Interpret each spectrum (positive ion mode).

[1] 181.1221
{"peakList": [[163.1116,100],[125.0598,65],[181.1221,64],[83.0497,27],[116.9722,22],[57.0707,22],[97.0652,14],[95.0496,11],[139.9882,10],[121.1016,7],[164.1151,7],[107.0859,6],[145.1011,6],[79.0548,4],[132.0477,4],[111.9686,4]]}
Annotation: Composition C11H17O2+; not identified further. RT 5.4 min.
Peak assignments: m/z 181.1221 C11H17O2+ (precursor); m/z 163.1116 C11H15O+ (loss of H2O); m/z 145.1011 C11H13+ (loss of 2 H2O); m/z 125.0598 C7H9O2+ (loss of C4H8); m/z 121.1016 C9H13+ (loss of C2H4O2); m/z 107.0859 C8H11+ (loss of C3H6O2); m/z 97.0652 C6H9O+ (loss of C5H8O); m/z 95.0496 C6H7O+ (loss of C5H10O); m/z 83.0497 C5H7O+ (loss of C6H10O); m/z 79.0548 C6H7+; m/z 57.0707 C4H9+

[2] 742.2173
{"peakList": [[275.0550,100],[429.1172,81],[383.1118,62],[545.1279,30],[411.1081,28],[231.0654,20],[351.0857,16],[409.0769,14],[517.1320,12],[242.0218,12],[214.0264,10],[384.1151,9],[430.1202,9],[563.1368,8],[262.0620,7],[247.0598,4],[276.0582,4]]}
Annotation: Ion C32H40NO19+, likely [M+NH4]+ of C32H36O19; structure open. RT 5.3 min.
Peak assignments: m/z 429.1172 C22H21O9+; m/z 411.1081 C22H19O8+; m/z 409.0769 C18H17O11+; m/z 351.0857 C20H15O6+; m/z 275.0550 C14H11O6+; m/z 247.0598 C13H11O5+; m/z 231.0654 C13H11O4+

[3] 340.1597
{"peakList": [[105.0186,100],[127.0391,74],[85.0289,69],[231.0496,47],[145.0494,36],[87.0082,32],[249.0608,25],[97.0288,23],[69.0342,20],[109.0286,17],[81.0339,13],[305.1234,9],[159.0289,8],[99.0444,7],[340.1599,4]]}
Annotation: Ion C13H26NO9+, likely [M+NH4]+ of C13H22O9; structure open. RT 5.2 min.
Possible structures for C13H22O9 [M+NH4]+ (probability): CCCCOC1OC(COC(=O)CC(=O)O)C(O)C(O)C1O (in silico) 11%; CC(C)COC1OC(COC(=O)CC(=O)O)C(O)C(O)C1O (in silico) 3%; something else 86%
Peak assignments: m/z 340.1599 C13H26NO9+ (precursor); m/z 305.1234 C13H21O8+ (loss of H2O + NH3); m/z 159.0289 C6H7O5+; m/z 145.0494 C6H9O4+; m/z 127.0391 C6H7O3+; m/z 109.0286 C6H5O2+; m/z 105.0186 C3H5O4+; m/z 99.0444 C5H7O2+; m/z 97.0288 C5H5O2+; m/z 87.0082 C3H3O3+; m/z 85.0289 C4H5O2+; m/z 81.0339 C5H5O+; m/z 69.0342 C4H5O+

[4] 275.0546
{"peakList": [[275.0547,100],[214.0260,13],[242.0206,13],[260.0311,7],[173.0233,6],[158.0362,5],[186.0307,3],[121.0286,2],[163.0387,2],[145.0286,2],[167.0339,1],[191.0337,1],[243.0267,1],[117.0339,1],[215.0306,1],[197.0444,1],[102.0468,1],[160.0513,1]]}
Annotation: Ion C14H11O6+, likely [M+H]+ of C14H10O6; structure open. Likely class: Benzopyrans. RT 5.2 min.
Peak assignments: m/z 275.0547 C14H11O6+ (precursor); m/z 260.0311 C13H8O6+•; m/z 191.0337 C10H7O4+ (loss of C4H4O2); m/z 186.0307 C11H6O3+•; m/z 167.0339 C8H7O4+; m/z 163.0387 C9H7O3+; m/z 158.0362 C10H6O2+•; m/z 145.0286 C9H5O2+; m/z 121.0286 C7H5O2+; m/z 117.0339 C8H5O+

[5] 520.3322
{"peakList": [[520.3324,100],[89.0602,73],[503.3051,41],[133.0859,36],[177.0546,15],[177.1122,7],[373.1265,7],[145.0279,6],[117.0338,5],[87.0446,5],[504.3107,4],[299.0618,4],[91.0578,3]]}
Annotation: [M+NH4]+ of C22H46O12: undecaethylene glycol, OCCOCCOCCOCCOCCOCCOCCOCCOCCOCCOCCO. Likely class: Organooxygen compounds. RT 5.2 min.
Possible structures for C22H46O12 [M+NH4]+ (probability): undecaethylene glycol, OCCOCCOCCOCCOCCOCCOCCOCCOCCOCCOCCO 92%; something else 8%
Peak assignments: m/z 520.3324 C22H50NO12+ (precursor); m/z 177.1122 C8H17O4+ from *CCOCCOCCOCCO; m/z 177.0546 C10H9O3+; m/z 145.0279 C9H5O2+; m/z 133.0859 C6H13O3+ from *CCOCCOCCO; m/z 117.0338 C8H5O+; m/z 89.0602 C4H9O2+ from *CCOCCO; m/z 87.0446 C4H7O2+

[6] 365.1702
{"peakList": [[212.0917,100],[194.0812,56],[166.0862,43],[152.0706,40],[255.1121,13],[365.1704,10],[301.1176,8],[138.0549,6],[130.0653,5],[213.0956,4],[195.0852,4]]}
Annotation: Ion formula probably C18H25N2O6+. RT 5.6 min.
Peak assignments: m/z 365.1704 C18H25N2O6+ (precursor); m/z 212.0917 C10H14NO4+; m/z 194.0812 C10H12NO3+; m/z 166.0862 C9H12NO2+; m/z 152.0706 C8H10NO2+; m/z 138.0549 C7H8NO2+; m/z 130.0653 C9H8N+

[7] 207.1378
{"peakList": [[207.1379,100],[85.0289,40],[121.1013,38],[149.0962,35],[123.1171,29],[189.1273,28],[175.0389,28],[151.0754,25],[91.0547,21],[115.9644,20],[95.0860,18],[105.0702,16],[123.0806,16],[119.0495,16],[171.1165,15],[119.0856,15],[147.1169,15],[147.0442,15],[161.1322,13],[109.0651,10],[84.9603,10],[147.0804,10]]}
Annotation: Composition C13H19O2+; not identified further. RT 5.4 min.
Peak assignments: m/z 207.1379 C13H19O2+ (precursor); m/z 189.1273 C13H17O+ (loss of H2O); m/z 171.1165 C13H15+ (loss of 2 H2O); m/z 161.1322 C12H17+ (loss of CH2O2); m/z 151.0754 C9H11O2+ (loss of C4H8); m/z 149.0962 C10H13O+ (loss of C3H6O); m/z 147.1169 C11H15+ (loss of C2H4O2); m/z 147.0804 C10H11O+ (loss of C3H8O); m/z 123.1171 C9H15+ (loss of C4H4O2); m/z 123.0806 C8H11O+ (loss of C5H8O); m/z 121.1013 C9H13+ (loss of C4H6O2); m/z 119.0856 C9H11+ (loss of C4H8O2); m/z 119.0495 C8H7O+ (loss of C5H12O); m/z 109.0651 C7H9O+ (loss of C6H10O); m/z 105.0702 C8H9+; m/z 95.0860 C7H11+; m/z 91.0547 C7H7+; m/z 85.0289 C4H5O2+

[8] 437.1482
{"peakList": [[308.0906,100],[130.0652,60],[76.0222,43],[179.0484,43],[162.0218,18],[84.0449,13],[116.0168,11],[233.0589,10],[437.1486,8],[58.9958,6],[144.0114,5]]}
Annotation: C19H24N4O6S, [M+H]+, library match (level 2). SMILES O=C(O)CNC(=O)C(CS)NC(=O)CCC(NCc1c[nH]c2ccccc12)C(=O)O. RT 5.2 min.
Peak assignments: m/z 437.1486 C19H25N4O6S+ (precursor); m/z 233.0589 C8H13N2O4S+ from *CCC(=O)NC(CS)C(=O)NCC(=O)O; m/z 179.0484 C5H11N2O3S+ from *NC(CS)C(=O)NCC(=O)O; m/z 162.0218 C5H8NO3S+ from *C(CS)C(=O)NCC(=O)O; m/z 144.0114 C5H6NO2S+; m/z 130.0652 C9H8N+ indolylmethyl (quinolinium); m/z 116.0168 C4H6NOS+; m/z 84.0449 C4H6NO+; m/z 76.0222 C2H6NS+

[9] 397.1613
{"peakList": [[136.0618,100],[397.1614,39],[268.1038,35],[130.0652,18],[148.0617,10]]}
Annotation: Ion C19H21N6O4+, likely [M+H]+ of C19H20N6O4; structure open. RT 5.5 min.
Possible structures for C19H20N6O4 [M+H]+ (probability): OCC1OC(n2cnc3c(NCc4c[nH]c5ccccc45)ncnc32)C(O)C1O (in silico) 22%; something else 78%
Peak assignments: m/z 397.1614 C19H21N6O4+ (precursor); m/z 268.1038 C10H14N5O4+; m/z 136.0618 C5H6N5+; m/z 130.0652 C9H8N+

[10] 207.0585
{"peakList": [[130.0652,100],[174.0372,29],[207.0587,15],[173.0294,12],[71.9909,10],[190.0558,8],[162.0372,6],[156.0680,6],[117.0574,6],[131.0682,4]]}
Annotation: Composition C10H11N2OS+; not identified further. Likely class: Indoles and derivatives. RT 5.5 min.
Peak assignments: m/z 207.0587 C10H11N2OS+ (precursor); m/z 173.0294 C10H7NS+•; m/z 162.0372 C9H8NS+ (loss of CH3NO); m/z 130.0652 C9H8N+ (loss of CH3NOS); m/z 71.9909 C2H2NS+

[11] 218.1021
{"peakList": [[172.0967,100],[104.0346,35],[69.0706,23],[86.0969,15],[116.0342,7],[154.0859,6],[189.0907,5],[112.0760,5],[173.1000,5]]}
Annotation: Ion C9H16NO5+, likely [M+H]+ of C9H15NO5; structure open. Likely class: Carboxylic acids and derivatives. RT 5.2 min.
Possible structures for C9H15NO5 [M+H]+ (probability): 2-[(2-carboxyacetyl)amino]-3-methylpentanoic acid, CCC(C)C(NC(=O)CC(=O)O)C(=O)O (in silico) 19%; something else 81%
Peak assignments: m/z 172.0967 C8H14NO3+ (loss of CH2O2); m/z 154.0859 C8H12NO2+ (loss of CH2O2 + H2O); m/z 116.0342 C4H6NO3+; m/z 112.0760 C6H10NO+; m/z 104.0346 C3H6NO3+; m/z 86.0969 C5H12N+; m/z 69.0706 C5H9+

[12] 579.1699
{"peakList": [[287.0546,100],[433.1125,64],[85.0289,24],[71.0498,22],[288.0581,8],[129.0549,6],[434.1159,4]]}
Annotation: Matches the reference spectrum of Kaempferitrin. Formula C27H30O14, ion [M+H]+, structure CC1OC(Oc2cc(O)c3c(=O)c(OC4OC(C)C(O)C(O)C4O)c(-c4ccc(O)cc4)oc3c2)C(O)C(O)C1O. Regioisomers cannot be ruled out by MS2. Belongs to Flavonoids. RT 5.3 min.
Peak assignments: m/z 433.1125 C21H21O10+; m/z 287.0546 C15H11O6+; m/z 129.0549 C6H9O3+; m/z 85.0289 C4H5O2+; m/z 71.0498 C4H7O+

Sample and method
This injection: run type: pooled QC
Study: MetaboLights MTBLS1550 - GNPS Metabolomics analysis identifies metabolites associated with systemic acquired resistance in Arabidopsis
Tags: GNPS Metabolomics MetaboLights
